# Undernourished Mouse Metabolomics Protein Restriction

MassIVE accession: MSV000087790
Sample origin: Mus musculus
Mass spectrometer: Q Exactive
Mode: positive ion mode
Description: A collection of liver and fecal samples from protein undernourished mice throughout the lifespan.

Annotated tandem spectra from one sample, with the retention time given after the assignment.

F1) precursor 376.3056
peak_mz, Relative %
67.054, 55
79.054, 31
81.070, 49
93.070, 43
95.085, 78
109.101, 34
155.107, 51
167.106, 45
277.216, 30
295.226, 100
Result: Likely formula C20H38O5 ([M+NH4]+, ion C20H42NO5+). Class: Fatty Acyls. Observed at 361 s.
Assigned peaks: 67.054 = C5H7+; 79.054 = C6H7+; 81.070 = C6H9+; 93.070 = C7H9+; 95.085 = C7H11+; 109.101 = C8H13+; 155.107 = C9H15O2+; 167.106 = C10H15O2+; 277.216 = C18H29O2+; 295.226 = C18H31O3+

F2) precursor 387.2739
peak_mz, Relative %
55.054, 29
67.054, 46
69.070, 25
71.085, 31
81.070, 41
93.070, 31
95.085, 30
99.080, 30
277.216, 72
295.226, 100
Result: Likely formula C21H38O6 ([M+H]+, ion C21H39O6+). Observed at 342 s.
Assigned peaks: 55.054 = C4H7+; 67.054 = C5H7+; 69.070 = C5H9+; 71.085 = C5H11+; 81.070 = C6H9+; 93.070 = C7H9+; 95.085 = C7H11+; 99.080 = C6H11O+; 277.216 = C18H29O2+; 295.226 = C18H31O3+

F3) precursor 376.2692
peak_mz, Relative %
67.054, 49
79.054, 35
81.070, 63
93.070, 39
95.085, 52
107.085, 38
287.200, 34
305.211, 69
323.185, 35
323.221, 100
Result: Likely formula C19H34O6 ([M+NH4]+, ion C19H38NO6+). Observed at 330 s.
Assigned peaks: 67.054 = C5H7+; 79.054 = C6H7+; 81.070 = C6H9+; 93.070 = C7H9+; 95.085 = C7H11+; 107.085 = C8H11+; 287.200 = C19H27O2+; 305.211 = C19H29O3+; 323.221 = C19H31O4+

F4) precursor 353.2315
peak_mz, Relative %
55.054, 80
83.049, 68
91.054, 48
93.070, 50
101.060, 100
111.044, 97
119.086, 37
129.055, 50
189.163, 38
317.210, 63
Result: Ion formula C20H33O5+; adduct and structure open. Observed at 329 s.
Assigned peaks: 55.054 = C4H7+; 83.049 = C5H7O+; 91.054 = C7H7+; 93.070 = C7H9+; 101.060 = C5H9O2+; 111.044 = C6H7O2+; 119.086 = C9H11+; 129.055 = C6H9O3+; 189.163 = C14H21+; 317.210 = C20H29O3+

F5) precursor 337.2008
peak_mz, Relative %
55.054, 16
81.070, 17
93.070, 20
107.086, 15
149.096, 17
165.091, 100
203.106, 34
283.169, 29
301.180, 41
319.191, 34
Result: Ion formula C19H29O5+; adduct and structure open. Observed at 364 s.
Assigned peaks: 55.054 = C4H7+; 81.070 = C6H9+; 93.070 = C7H9+; 107.086 = C8H11+; 149.096 = C10H13O+; 165.091 = C10H13O2+; 203.106 = C13H15O2+; 283.169 = C19H23O2+; 301.180 = C19H25O3+

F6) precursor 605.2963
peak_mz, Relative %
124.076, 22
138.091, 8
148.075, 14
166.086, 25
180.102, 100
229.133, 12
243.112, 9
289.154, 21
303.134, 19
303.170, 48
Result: Likely formula C33H40N4O7 ([M+H]+, ion C33H41N4O7+). Class: Tetrapyrroles and derivatives. Observed at 320 s.
Assigned peaks: 124.076 = C7H10NO+; 138.091 = C8H12NO+; 148.075 = C9H10NO+; 166.086 = C9H12NO2+; 180.102 = C10H14NO2+; 229.133 = C14H17N2O+; 243.112 = C14H15N2O2+; 289.154 = C16H21N2O3+; 303.134 = C16H19N2O4+; 303.170 = C17H23N2O3+

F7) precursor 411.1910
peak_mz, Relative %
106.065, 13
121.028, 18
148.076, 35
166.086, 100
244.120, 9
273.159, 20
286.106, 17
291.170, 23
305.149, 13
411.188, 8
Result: Likely formula C23H26N2O5 ([M+H]+, ion C23H27N2O5+). Class: Benzene and substituted derivatives. Observed at 326 s.
Assigned peaks: 106.065 = C7H8N+; 121.028 = C7H5O2+; 148.076 = C9H10NO+; 166.086 = C9H12NO2+; 273.159 = C16H21N2O2+; 291.170 = C16H23N2O3+; 305.149 = C16H21N2O4+; 411.188 = precursor

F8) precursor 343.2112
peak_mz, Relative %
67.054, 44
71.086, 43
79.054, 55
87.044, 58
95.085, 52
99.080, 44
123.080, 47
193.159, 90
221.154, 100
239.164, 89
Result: Ion formula C18H31O6+; adduct and structure open. Observed at 323 s.
Assigned peaks: 67.054 = C5H7+; 71.086 = C5H11+; 79.054 = C6H7+; 87.044 = C4H7O2+; 95.085 = C7H11+; 99.080 = C6H11O+; 123.080 = C8H11O+; 193.159 = C13H21O+; 221.154 = C14H21O2+; 239.164 = C14H23O3+

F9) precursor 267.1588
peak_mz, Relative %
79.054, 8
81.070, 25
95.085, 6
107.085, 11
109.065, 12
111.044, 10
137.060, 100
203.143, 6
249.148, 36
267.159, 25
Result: Ion formula C15H23O4+; adduct and structure open. Observed at 324 s.
Assigned peaks: 79.054 = C6H7+; 81.070 = C6H9+; 95.085 = C7H11+; 107.085 = C8H11+; 109.065 = C7H9O+; 111.044 = C6H7O2+; 137.060 = C8H9O2+; 203.143 = C14H19O+; 249.148 = C15H21O3+; 267.159 = precursor

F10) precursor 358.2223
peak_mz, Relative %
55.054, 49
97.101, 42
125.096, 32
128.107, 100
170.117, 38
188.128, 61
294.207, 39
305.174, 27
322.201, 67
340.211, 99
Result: Ion formula C18H32NO6+; adduct and structure open. Class: Fatty Acyls. Observed at 330 s.
Assigned peaks: 55.054 = C4H7+; 97.101 = C7H13+; 125.096 = C8H13O+; 128.107 = C7H14NO+; 170.117 = C9H16NO2+; 188.128 = C9H18NO3+; 294.207 = C17H28NO3+; 305.174 = C18H25O4+; 322.201 = C18H28NO4+; 340.211 = C18H30NO5+

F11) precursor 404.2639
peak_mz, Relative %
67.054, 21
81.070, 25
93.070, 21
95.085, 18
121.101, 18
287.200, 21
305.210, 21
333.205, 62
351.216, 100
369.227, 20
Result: Level 3: related to the [M+NH4]+ ion of alprostadil, CCCCCC(O)C=CC1C(O)CC(=O)C1CCCCCCC(=O)O, with +O2 (+31.9898 Da). That gives C20H34O7 ([M+NH4]+). The scaffold is a hypothesis. Observed at 338 s.
Assigned peaks: 67.054 = C5H7+; 81.070 = C6H9+; 93.070 = C7H9+; 95.085 = C7H11+; 121.101 = C9H13+; 287.200 = C19H27O2+; 305.210 = C19H29O3+; 333.205 = C20H29O4+; 351.216 = C20H31O5+; 369.227 = C20H33O6+

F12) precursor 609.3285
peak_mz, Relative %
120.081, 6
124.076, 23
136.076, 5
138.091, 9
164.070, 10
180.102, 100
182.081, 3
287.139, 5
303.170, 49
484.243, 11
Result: Likely formula C33H44N4O7 ([M+H]+, ion C33H45N4O7+). Class: Tetrapyrroles and derivatives. Observed at 320 s.
Structure candidates for C33H44N4O7 [M+H]+, most likely first: CCC1=C(C)C(Cc2[nH]c(Cc3[nH]c(CC4NC(=O)C(C)=C4CCO)c(C)c3CCC(=O)O)c(CCC(=O)O)c2C)NC1=O, p=0.30; CC=C1C(=O)NC(Cc2[nH]c(Cc3[nH]c(=CC4NC(=O)C(C)C4CC)c(=CO)c3CCC(=O)O)c(CCC(=O)O)c2C)C1C, p=0.05; something else, p=0.65
Assigned peaks: 120.081 = C8H10N+; 124.076 = C7H10NO+; 136.076 = C8H10NO+; 138.091 = C8H12NO+; 164.070 = C9H10NO2+; 180.102 = C10H14NO2+; 287.139 = C16H19N2O3+; 303.170 = C17H23N2O3+; 484.243 = C26H34N3O6+

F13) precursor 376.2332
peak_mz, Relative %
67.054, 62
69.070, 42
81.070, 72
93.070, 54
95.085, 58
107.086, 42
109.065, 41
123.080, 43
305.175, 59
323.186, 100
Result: Likely formula C18H30O7 ([M+NH4]+, ion C18H34NO7+). Observed at 321 s.
Assigned peaks: 67.054 = C5H7+; 69.070 = C5H9+; 81.070 = C6H9+; 93.070 = C7H9+; 95.085 = C7H11+; 107.086 = C8H11+; 109.065 = C7H9O+; 123.080 = C8H11O+; 305.175 = C18H25O4+; 323.186 = C18H27O5+

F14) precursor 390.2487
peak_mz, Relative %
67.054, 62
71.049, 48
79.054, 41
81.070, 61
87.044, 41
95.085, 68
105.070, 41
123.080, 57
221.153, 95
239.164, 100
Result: Likely formula C19H32O7 ([M+NH4]+, ion C19H36NO7+). Observed at 329 s.
Assigned peaks: 67.054 = C5H7+; 71.049 = C4H7O+; 79.054 = C6H7+; 81.070 = C6H9+; 87.044 = C4H7O2+; 95.085 = C7H11+; 105.070 = C8H9+; 123.080 = C8H11O+; 239.164 = C14H23O3+

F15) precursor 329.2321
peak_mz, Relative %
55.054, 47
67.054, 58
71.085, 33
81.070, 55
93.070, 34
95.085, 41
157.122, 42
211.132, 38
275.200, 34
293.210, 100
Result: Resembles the [M+H]+ spectrum of FA 18:3;O (m/z 295.2268); the precursor differs by +H2O2. Formula C18H32O5, [M+H]+. The formula is firmer than the structure. Observed at 348 s.
Assigned peaks: 55.054 = C4H7+; 67.054 = C5H7+; 71.085 = C5H11+; 81.070 = C6H9+; 93.070 = C7H9+; 95.085 = C7H11+; 157.122 = C9H17O2+

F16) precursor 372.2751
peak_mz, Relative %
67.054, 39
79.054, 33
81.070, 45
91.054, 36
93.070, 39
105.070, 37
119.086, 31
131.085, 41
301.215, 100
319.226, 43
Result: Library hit: dinoprost; C20H34O5; [M+NH4]+; CCCCCC(O)C=CC1C(O)CC(O)C1CC=CCCCC(=O)O. Stereochemistry is not determined. (Fatty Acyls). Observed at 335 s.
Assigned peaks: 67.054 = C5H7+; 79.054 = C6H7+; 81.070 = C6H9+; 91.054 = C7H7+; 93.070 = C7H9+; 105.070 = C8H9+; 119.086 = C9H11+; 131.085 = C10H11+; 301.215 = C20H29O2+; 319.226 = C20H31O3+

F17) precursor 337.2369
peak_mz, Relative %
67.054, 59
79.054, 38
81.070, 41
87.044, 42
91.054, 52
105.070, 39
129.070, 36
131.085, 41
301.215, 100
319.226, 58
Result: Ion formula C20H33O4+; adduct and structure open. Observed at 334 s.
Structure candidates, most likely first: dinoprost, CCCCCC(O)C=CC1C(O)CC(O)C1CC=CCCCC(=O)O as [M+H-H2O]+, p=0.30; PGB1, CCCCCC(O)C=CC1=C(CCCCCCC(=O)O)C(=O)CC1 as [M+H]+, p=0.26; Prostaglandin F2-alpha 1,11-lactone, CCCCCC(O)C=CC1C2CC(O)C1CC=CCCCC(=O)O2 as [M+H]+, p=0.04; something else, p=0.40
Assigned peaks: 67.054 = C5H7+; 79.054 = C6H7+; 81.070 = C6H9+; 87.044 = C4H7O2+; 91.054 = C7H7+; 105.070 = C8H9+; 129.070 = C10H9+; 131.085 = C10H11+; 301.215 = C20H29O2+; 319.226 = C20H31O3+

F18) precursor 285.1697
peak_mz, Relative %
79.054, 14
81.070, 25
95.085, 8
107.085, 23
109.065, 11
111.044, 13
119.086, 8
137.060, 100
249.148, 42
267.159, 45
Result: Ion formula C15H25O5+; adduct and structure open. Observed at 325 s.
Assigned peaks: 79.054 = C6H7+; 81.070 = C6H9+; 95.085 = C7H11+; 107.085 = C8H11+; 109.065 = C7H9O+; 111.044 = C6H7O2+; 119.086 = C9H11+; 137.060 = C8H9O2+; 249.148 = C15H21O3+; 267.159 = C15H23O4+

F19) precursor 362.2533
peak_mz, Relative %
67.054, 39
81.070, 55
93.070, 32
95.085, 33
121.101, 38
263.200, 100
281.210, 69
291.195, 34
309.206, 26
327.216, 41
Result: Likely formula C18H32O6 ([M+NH4]+, ion C18H36NO6+). Observed at 349 s.
Structure candidates for C18H32O6 [M+NH4]+, most likely first: 9-hydroxy-10-oxooctadecanedioic acid, O=C(O)CCCCCCCC(=O)C(O)CCCCCCCC(=O)O, p=0.12; delta14-9-PhytoF, CCC(O)C=CC(O)C1CC(O)C(CCCCCCCC(=O)O)O1, p=0.03; delta10-13-PhytoF, CCC1OC(C(O)C=CC(O)CCCCCCCC(=O)O)CC1O, p=0.03; something else, p=0.82
Assigned peaks: 67.054 = C5H7+; 81.070 = C6H9+; 93.070 = C7H9+; 95.085 = C7H11+; 121.101 = C9H13+; 263.200 = C17H27O2+; 281.210 = C17H29O3+; 291.195 = C18H27O3+; 309.206 = C18H29O4+; 327.216 = C18H31O5+

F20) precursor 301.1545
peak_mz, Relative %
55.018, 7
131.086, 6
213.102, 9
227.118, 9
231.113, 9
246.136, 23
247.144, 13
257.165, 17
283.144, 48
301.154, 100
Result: Ion formula C17H21N2O3+; adduct and structure open. Observed at 336 s.
Assigned peaks: 55.018 = C3H3O+; 131.086 = C10H11+; 213.102 = C13H13N2O+; 227.118 = C14H15N2O+; 231.113 = C13H15N2O2+; 246.136 = C14H18N2O2+•; 247.144 = C14H19N2O2+; 257.165 = C16H21N2O+; 283.144 = C17H19N2O2+; 301.154 = precursor

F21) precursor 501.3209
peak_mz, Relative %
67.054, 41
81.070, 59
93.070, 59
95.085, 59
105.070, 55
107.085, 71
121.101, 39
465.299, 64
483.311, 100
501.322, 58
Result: Ion formula C30H45O6+; adduct and structure open. Observed at 348 s.
Assigned peaks: 67.054 = C5H7+; 81.070 = C6H9+; 93.070 = C7H9+; 95.085 = C7H11+; 105.070 = C8H9+; 107.085 = C8H11+; 121.101 = C9H13+; 465.299 = C30H41O4+; 483.311 = C30H43O5+; 501.322 = precursor
